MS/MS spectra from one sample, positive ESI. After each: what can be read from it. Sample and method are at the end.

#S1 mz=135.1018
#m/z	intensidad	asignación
55.935	170
59.050	120	C3H7O+
67.041	41
73.029	64	C3H5O2+
73.065	999	C4H9O+
74.069	49
85.052	54
89.060	159	C4H9O2+
90.948	125
91.054	89
95.036	24
104.951	23
113.047	126
125.003	25
What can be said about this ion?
Likely formula C6H14O3 ([M+H]+, ion C6H15O3+). Likely class: Organooxygen compounds. Confidence 0.99. RT = 9.5 min

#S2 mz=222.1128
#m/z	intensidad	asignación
58.066	553	C3H8N+
91.054	181	C7H7+
93.070	183	C7H9+
101.060	175	C5H9O2+
113.964	150
119.049	502	C8H7O+
121.065	129	C8H9O+
141.959	200
149.024	120	C8H5O3+
155.975	114
165.055	236	C9H9O3+
178.123	484	C11H16NO+
200.972	112
222.113	999	C12H16NO3+ (precursor)
Which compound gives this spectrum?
Composition C12H16NO3+; not identified further. Confidence 1.00. RT = 9.4 min

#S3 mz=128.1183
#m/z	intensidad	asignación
58.066	22
59.061	249	C2H7N2+
60.045	179
70.065	218	C4H8N+
83.061	98	C4H7N2+
85.076	55	C4H9N2+
86.060	21
87.092	21
111.092	999	C6H11N2+
112.095	76
128.118	131	C6H14N3+ (precursor)
Annotation?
Composition C6H14N3+; not identified further. Confidence 1.00. RT = 8.0 min.
Chance of each structure for C6H13N3 [M+H]+: 2-(2-methyl-4,5-dihydroimidazol-1-yl)ethanamine, CC1=NCCN1CCN (0.10); not listed (0.90)

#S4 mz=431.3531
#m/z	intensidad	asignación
57.070	294	C4H9+
69.070	117	C5H9+
71.086	228	C5H11+
83.086	140	C6H11+
85.101	149	C6H13+
89.060	170
95.086	127	C7H11+
119.086	186	C9H11+
151.076	293	C9H11O2+
165.091	386	C10H13O2+
167.071	999	C9H11O3+
205.123	241	C13H17O2+
207.102	143	C12H15O3+
431.353	201	C28H47O3+ (precursor)
Identity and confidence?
Composition C28H47O3+; not identified further. Confidence 0.93. RT = 8.1 min.
Chance of each structure for C28H46O3 [M+H]+: CC(=CCC1=C(O)C(C)=C(C)C(=O)C1=O)CCCC(C)CCCC(C)CCCC(C)C (0.12); CC1=C(C)C2=C(CCC(C)(CCCC(C)CCCC(C)CCCC(C)C)O2)C(=O)C1=O (0.03); Cc1c(O)cc2c(c1C)OC(C)(CCCC(C)CCCC(C)CCCC(C)C)CC2=O (0.03); not listed (0.82)

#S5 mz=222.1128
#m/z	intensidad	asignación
58.066	596	C3H8N+
91.054	207	C7H7+
93.070	198	C7H9+
101.060	226	C5H9O2+
113.964	205
119.049	501	C8H7O+
121.065	133	C8H9O+
135.044	139	C8H7O2+
141.959	233
149.024	133	C8H5O3+
163.039	122	C9H7O3+
165.055	310	C9H9O3+
178.123	489	C11H16NO+
222.113	999	C12H16NO3+ (precursor)
Which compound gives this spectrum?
Composition C12H16NO3+; not identified further. Confidence 1.00. RT = 9.7 min

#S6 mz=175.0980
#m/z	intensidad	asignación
66.034	190	C4H4N+
82.053	999
83.061	191	C4H7N2+
94.053	330	C5H6N2+•
95.060	798	C5H7N2+
110.071	230	C5H8N3+
120.056	202	C6H6N3+
134.071	759	C7H8N3+
135.067	348	C6H7N4+
135.079	960	C7H9N3+•
136.087	665	C7H10N3+
137.082	726	C6H9N4+
161.082	589	C8H9N4+
175.098	391	C9H11N4+ (precursor)
Identity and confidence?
Composition C9H11N4+; not identified further. Confidence 1.00. RT = 8.0 min

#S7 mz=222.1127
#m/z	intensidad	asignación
58.066	539	C3H8N+
91.054	181	C7H7+
93.070	199	C7H9+
101.060	206	C5H9O2+
113.964	178
119.049	497	C8H7O+
121.065	124	C8H9O+
135.044	133	C8H7O2+
141.959	185
149.024	137	C8H5O3+
163.039	128	C9H7O3+
165.055	248	C9H9O3+
178.123	460	C11H16NO+
222.113	999	C12H16NO3+ (precursor)
What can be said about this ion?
Composition C12H16NO3+; not identified further. Confidence 1.00. RT = 9.9 min

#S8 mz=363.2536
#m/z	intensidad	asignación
50.919	56
57.070	999	C4H9+
62.908	68
73.070	66
74.031	75
82.912	62
149.024	761	C8H5O3+
163.942	78
164.079	93
183.088	78
188.200	85
330.898	74
Which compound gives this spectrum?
Composition C22H35O4+; not identified further. Likely class: Benzene and substituted derivatives. Confidence 0.93. RT = 9.2 min.
Chance of each structure for C22H34O4 [M+H]+: Diisoheptyl phthalate, CC(C)CCCCOC(=O)c1ccccc1C(=O)OCCCCC(C)C (0.27); Diheptyl phthalate, CCCCCCCOC(=O)c1ccccc1C(=O)OCCCCCCC (0.16); not listed (0.57)

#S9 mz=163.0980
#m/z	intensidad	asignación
54.034	518	C3H4N+
81.045	490	C4H5N2+
82.053	999
83.024	152
98.071	70	C4H8N3+
105.034	98
121.064	82
122.071	442	C6H8N3+
123.079	940	C6H9N3+•
124.083	65
124.087	76	C6H10N3+
136.087	65	C7H10N3+
140.082	233
163.098	372	C8H11N4+ (precursor)
Annotation?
Composition C8H11N4+; not identified further. Confidence 1.00. RT = 8.0 min

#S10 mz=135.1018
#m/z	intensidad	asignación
55.935	222
59.050	212	C3H7O+
67.041	63
72.938	35
73.029	99	C3H5O2+
73.065	999	C4H9O+
74.069	43
85.052	122
89.060	167	C4H9O2+
90.948	217
91.054	131
97.008	45
113.047	216
125.003	34
What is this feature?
Likely formula C6H14O3 ([M+H]+, ion C6H15O3+). Likely class: Organooxygen compounds. Confidence 0.99. RT = 9.4 min

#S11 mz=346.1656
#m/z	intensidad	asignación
56.059	59
73.959	55
105.034	228	C7H5O+
149.060	999	C9H9O2+
150.063	131
163.076	95	C10H11O2+
164.079	147
165.054	113	C9H9O3+
266.848	68
What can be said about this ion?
Likely formula C19H20O5 ([M+NH4]+, ion C19H24NO5+). Confidence 0.93. RT = 8.5 min.
Chance of each structure for C19H20O5 [M+NH4]+: 3-(2-benzoyloxyethoxy)propyl benzoate, O=C(OCCCOCCOC(=O)c1ccccc1)c1ccccc1 (0.29); 2-(2-benzoyloxypropoxy)ethyl benzoate, CC(COCCOC(=O)c1ccccc1)OC(=O)c1ccccc1 (0.20); 2-(1-benzoyloxypropan-2-yloxy)ethyl benzoate, CC(COC(=O)c1ccccc1)OCCOC(=O)c1ccccc1 (0.06); not listed (0.45)

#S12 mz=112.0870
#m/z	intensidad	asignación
58.066	11	C3H8N+
68.050	6	C4H6N+
69.045	64	C3H5N2+
70.065	97	C4H8N+
71.061	10	C3H7N2+
71.069	6
83.061	14	C4H7N2+
85.076	60	C4H9N2+
89.002	7
95.060	47	C5H7N2+
112.087	999	C5H10N3+ (precursor)
What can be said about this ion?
Composition C5H10N3+; not identified further. Confidence 1.00. RT = 8.2 min

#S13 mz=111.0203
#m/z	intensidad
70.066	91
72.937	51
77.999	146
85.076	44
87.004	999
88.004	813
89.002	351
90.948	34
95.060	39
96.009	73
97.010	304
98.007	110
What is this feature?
Unknown. RT = 8.3 min

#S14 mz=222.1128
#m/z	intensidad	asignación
58.066	488	C3H8N+
91.054	132	C7H7+
93.070	173	C7H9+
101.060	244	C5H9O2+
113.964	164
119.049	471	C8H7O+
121.065	112	C8H9O+
141.959	196
149.024	110	C8H5O3+
155.975	158
165.055	254	C9H9O3+
178.123	411	C11H16NO+
200.973	118
222.113	999	C12H16NO3+ (precursor)
Identity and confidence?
Composition C12H16NO3+; not identified further. Confidence 1.00. RT = 9.5 min

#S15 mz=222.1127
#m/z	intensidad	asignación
58.066	583	C3H8N+
91.054	167	C7H7+
93.070	203	C7H9+
101.060	198	C5H9O2+
113.964	164
119.049	520	C8H7O+
121.065	148	C8H9O+
141.959	190
149.024	114	C8H5O3+
155.975	163
163.039	136	C9H7O3+
165.055	239	C9H9O3+
178.123	503	C11H16NO+
222.113	999	C12H16NO3+ (precursor)
Annotation?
Composition C12H16NO3+; not identified further. Confidence 1.00. RT = 9.2 min

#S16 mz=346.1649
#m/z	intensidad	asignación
70.966	46
105.034	208	C7H5O+
149.060	999	C9H9O2+
150.063	113
163.076	91	C10H11O2+
164.079	95
165.055	180	C9H9O3+
290.058	58
Best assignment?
Likely formula C19H20O5 ([M+NH4]+, ion C19H24NO5+). Confidence 0.93. RT = 8.8 min.
Chance of each structure for C19H20O5 [M+NH4]+: 3-(2-benzoyloxyethoxy)propyl benzoate, O=C(OCCCOCCOC(=O)c1ccccc1)c1ccccc1 (0.29); 2-(2-benzoyloxypropoxy)ethyl benzoate, CC(COCCOC(=O)c1ccccc1)OC(=O)c1ccccc1 (0.20); 2-(1-benzoyloxypropan-2-yloxy)ethyl benzoate, CC(COC(=O)c1ccccc1)OCCOC(=O)c1ccccc1 (0.06); not listed (0.45)

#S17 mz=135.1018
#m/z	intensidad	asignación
55.935	151
59.050	167	C3H7O+
67.041	47
73.029	79	C3H5O2+
73.065	999	C4H9O+
74.069	52
85.052	98
89.060	149	C4H9O2+
90.948	175
91.054	122
95.036	53
106.992	39
113.047	165
125.003	45
What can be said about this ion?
Likely formula C6H14O3 ([M+H]+, ion C6H15O3+). Likely class: Organooxygen compounds. Confidence 0.99. RT = 9.7 min

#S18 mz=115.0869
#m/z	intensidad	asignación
56.050	308	C3H6N+
58.066	248	C3H8N+
59.061	145	C2H7N2+
67.029	163	C3H3N2+
69.045	117	C3H5N2+
70.048	117
70.065	374	C4H8N+
72.081	443	C4H10N+
73.076	999	C3H9N2+
74.097	312
75.056	128	C2H7N2O+
86.060	144	C4H8NO+
97.076	400	C5H9N2+
115.087	206	C5H11N2O+ (precursor)
Annotation?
Likely formula C5H10N2O ([M+H]+, ion C5H11N2O+). Confidence 0.88. RT = 8.1 min

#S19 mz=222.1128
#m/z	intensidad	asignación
58.066	525	C3H8N+
91.054	148	C7H7+
93.070	161	C7H9+
101.060	185	C5H9O2+
119.049	466	C8H7O+
135.044	117	C8H7O2+
141.959	132
149.024	146	C8H5O3+
155.975	110
163.039	117	C9H7O3+
165.055	216	C9H9O3+
178.123	416	C11H16NO+
200.972	135
222.113	999	C12H16NO3+ (precursor)
What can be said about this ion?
Composition C12H16NO3+; not identified further. Confidence 1.00. RT = 9.0 min

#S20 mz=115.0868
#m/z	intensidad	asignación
56.050	405	C3H6N+
57.045	124	C2H5N2+
59.061	257	C2H7N2+
67.029	315	C3H3N2+
70.065	396	C4H8N+
71.061	195	C3H7N2+
72.081	405	C4H10N+
73.040	244	C2H5N2O+
73.076	999	C3H9N2+
74.048	176
75.056	154	C2H7N2O+
97.076	847	C5H9N2+
98.060	148	C5H8NO+
115.087	243	C5H11N2O+ (precursor)
Which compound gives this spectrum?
Likely formula C5H10N2O ([M+H]+, ion C5H11N2O+). Confidence 0.88. RT = 7.9 min

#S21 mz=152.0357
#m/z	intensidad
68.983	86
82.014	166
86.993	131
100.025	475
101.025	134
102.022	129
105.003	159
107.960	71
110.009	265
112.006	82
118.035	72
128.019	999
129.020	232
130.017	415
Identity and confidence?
No confident match or formula. RT = 8.5 min

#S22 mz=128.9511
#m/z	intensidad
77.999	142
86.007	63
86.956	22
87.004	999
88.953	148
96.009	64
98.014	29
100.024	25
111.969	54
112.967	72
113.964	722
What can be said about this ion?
No annotation. RT = 8.4 min

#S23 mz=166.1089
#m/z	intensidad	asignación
59.061	22
67.029	30
83.024	92
83.061	36
107.061	23
109.076	41	C6H9N2+
122.071	49	C6H8N3+
124.087	214	C6H10N3+
125.082	999	C5H9N4+
126.086	39
148.087	37
149.082	88	C7H9N4+
150.103	61
166.109	161	C7H12N5+ (precursor)
Best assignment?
Composition C7H12N5+; not identified further. Confidence 1.00. RT = 8.0 min

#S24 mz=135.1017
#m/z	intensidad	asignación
55.935	234
59.050	261	C3H7O+
67.041	49
73.029	110	C3H5O2+
73.065	999	C4H9O+
74.068	48
85.052	142
89.060	191	C4H9O2+
90.948	140
91.054	139
95.036	57
106.992	57
113.047	244
125.003	44
Identity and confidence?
Likely formula C6H14O3 ([M+H]+, ion C6H15O3+). Likely class: Organooxygen compounds. Confidence 0.99. RT = 9.9 min

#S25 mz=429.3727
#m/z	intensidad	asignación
57.070	125	C4H9+
71.086	85	C5H11+
95.086	65	C7H11+
149.096	88	C10H13O+
163.112	184	C11H15O+
164.083	85
165.091	999	C10H13O2+
166.094	140
175.112	49	C12H15O+
177.091	82	C11H13O2+
191.107	90	C12H15O2+
205.122	108	C13H17O2+
219.138	53	C14H19O2+
429.372	217	C29H49O2+ (precursor)
What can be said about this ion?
Composition C29H49O2+; not identified further. Likely class: Prenol lipids. Confidence 0.98. RT = 7.9 min

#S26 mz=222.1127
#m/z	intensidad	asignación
58.066	631	C3H8N+
91.054	231	C7H7+
93.070	222	C7H9+
101.060	317	C5H9O2+
113.964	175
119.049	651	C8H7O+
121.065	148	C8H9O+
141.959	172
149.024	215	C8H5O3+
155.975	226
165.055	268	C9H9O3+
178.123	590	C11H16NO+
200.972	200
222.113	999	C12H16NO3+ (precursor)
What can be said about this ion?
Composition C12H16NO3+; not identified further. Confidence 1.00. RT = 8.9 min

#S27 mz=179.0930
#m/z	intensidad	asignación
56.014	85	C2H2NO+
95.061	236	C5H7N2+
96.056	64	C4H6N3+
97.040	82	C4H5N2O+
110.071	93	C5H8N3+
120.056	63	C6H6N3+
122.071	54	C6H8N3+
136.087	102	C7H10N3+
137.082	999	C6H9N4+
138.086	72
138.103	65
139.098	53
161.082	123	C8H9N4+
179.093	192	C8H11N4O+ (precursor)
Best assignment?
Composition C8H11N4O+; not identified further. Confidence 0.96. RT = 8.1 min

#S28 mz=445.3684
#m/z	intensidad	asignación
57.070	690	C4H9+
69.070	815	C5H9+
71.086	439	C5H11+
81.070	785	C6H9+
83.086	618	C6H11+
95.086	633	C7H11+
97.101	526	C7H13+
109.101	338	C8H13+
139.076	975	C8H11O2+
151.076	416	C9H11O2+
165.091	999	C10H13O2+
203.107	737	C13H15O2+
221.118	298	C13H17O3+
428.365	839	C29H48O2+•
Identity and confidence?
Composition C29H49O3+; not identified further. Confidence 0.98. RT = 7.9 min

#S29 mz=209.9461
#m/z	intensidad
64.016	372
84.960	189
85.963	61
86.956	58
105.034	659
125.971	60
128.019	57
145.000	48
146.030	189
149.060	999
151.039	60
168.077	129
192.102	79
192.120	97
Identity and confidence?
No confident match or formula. RT = 8.3 min

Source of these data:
Species: Mus musculus
Mass spectrometer: Q Exactive
Preparation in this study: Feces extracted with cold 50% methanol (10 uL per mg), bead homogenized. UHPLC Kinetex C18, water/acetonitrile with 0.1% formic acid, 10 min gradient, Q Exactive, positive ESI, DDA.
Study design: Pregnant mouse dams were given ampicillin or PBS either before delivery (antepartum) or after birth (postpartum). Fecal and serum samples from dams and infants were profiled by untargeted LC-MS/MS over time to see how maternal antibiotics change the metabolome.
Method: C18 positive mode DDA Q Exactive
Material: feces
Study: Maternal Infant Mouse Antibiotics
